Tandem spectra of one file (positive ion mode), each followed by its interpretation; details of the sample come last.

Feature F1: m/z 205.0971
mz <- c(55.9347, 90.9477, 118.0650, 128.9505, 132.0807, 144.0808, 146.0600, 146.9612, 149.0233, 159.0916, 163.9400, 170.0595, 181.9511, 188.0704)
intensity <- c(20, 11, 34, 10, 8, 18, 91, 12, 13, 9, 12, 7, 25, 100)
annotation <- c(NA, NA, "C8H8N+ (C3H5NO2 lost)", NA, "C9H10N+ (C2H3NO2 lost)", "C10H10N+ (CH3NO2 lost)", "C9H8NO+ (C2H5NO lost)", NA, NA, "C10H11N2+ (CH2O2 lost)", NA, "C11H8NO+ (H2O + NH3 lost)", NA, "C11H10NO2+ (NH3 lost)")
Level 3: C11H12N2O2 | [M+H]+ | Tryptophan or isomer | NC(Cc1c[nH]c2ccccc12)C(=O)O Alternative with the same formula: O=C(O)CNCc1c[nH]c2ccccc12. tR 2.4 min.

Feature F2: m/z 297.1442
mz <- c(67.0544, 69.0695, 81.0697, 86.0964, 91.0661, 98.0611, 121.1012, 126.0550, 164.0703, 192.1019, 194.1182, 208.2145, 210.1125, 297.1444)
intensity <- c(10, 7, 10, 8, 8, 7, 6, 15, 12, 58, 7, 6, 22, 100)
annotation <- c("C5H7+", "C5H9+", "C6H9+", "C5H12N+", NA, NA, "C9H13+", "C6H8NO2+", "C9H10NO2+", "C11H14NO2+", "C11H16NO2+", NA, "C11H16NO3+ (C3H5NO2 lost)", "precursor")
Ion formula C14H21N2O5+; adduct and structure open. tR 2.4 min.
Possible structures for C14H20N2O5 [M+H]+ (probability): CC(=O)NC(CCCCn1cc(O)c(=O)cc1C)C(=O)O (in silico), p=11%; CC(=O)NC(CCCCn1ccc(=O)c(O)c1C)C(=O)O (in silico), p=5%; CC(=O)NC(CCCCNCC(=O)c1ccco1)C(=O)O (in silico), p=4%; not listed, p=80%

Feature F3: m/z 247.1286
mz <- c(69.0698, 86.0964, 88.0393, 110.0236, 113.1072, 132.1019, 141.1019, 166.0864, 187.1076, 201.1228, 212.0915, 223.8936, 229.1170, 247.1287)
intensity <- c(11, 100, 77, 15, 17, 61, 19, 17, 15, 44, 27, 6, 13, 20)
annotation <- c("C5H9+", "C5H12N+", "C3H6NO2+", "C5H4NO2+", "C6H13N2+", "C6H14NO2+", "C7H13N2O+", "C9H12NO2+ (CH7NO3 lost)", "C8H15N2O3+ (C2H4O2 lost)", "C9H17N2O3+ (CH2O2 lost)", "C10H14NO4+ (H2O + NH3 lost)", NA, NA, "precursor")
Tentative: aspartylleucine (C10H18N2O5, [M+H]+), CC(C)CC(NC(=O)C(N)CC(=O)O)C(=O)O, or a close isomer. tR 2.5 min.

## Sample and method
Sample origin: Mus musculus
Acquired on: Q Exactive
Run details: material: ileum; genotype: wild type; extract: 70% methanol
Data set: BAAT knockout mouse metabolome
MassIVE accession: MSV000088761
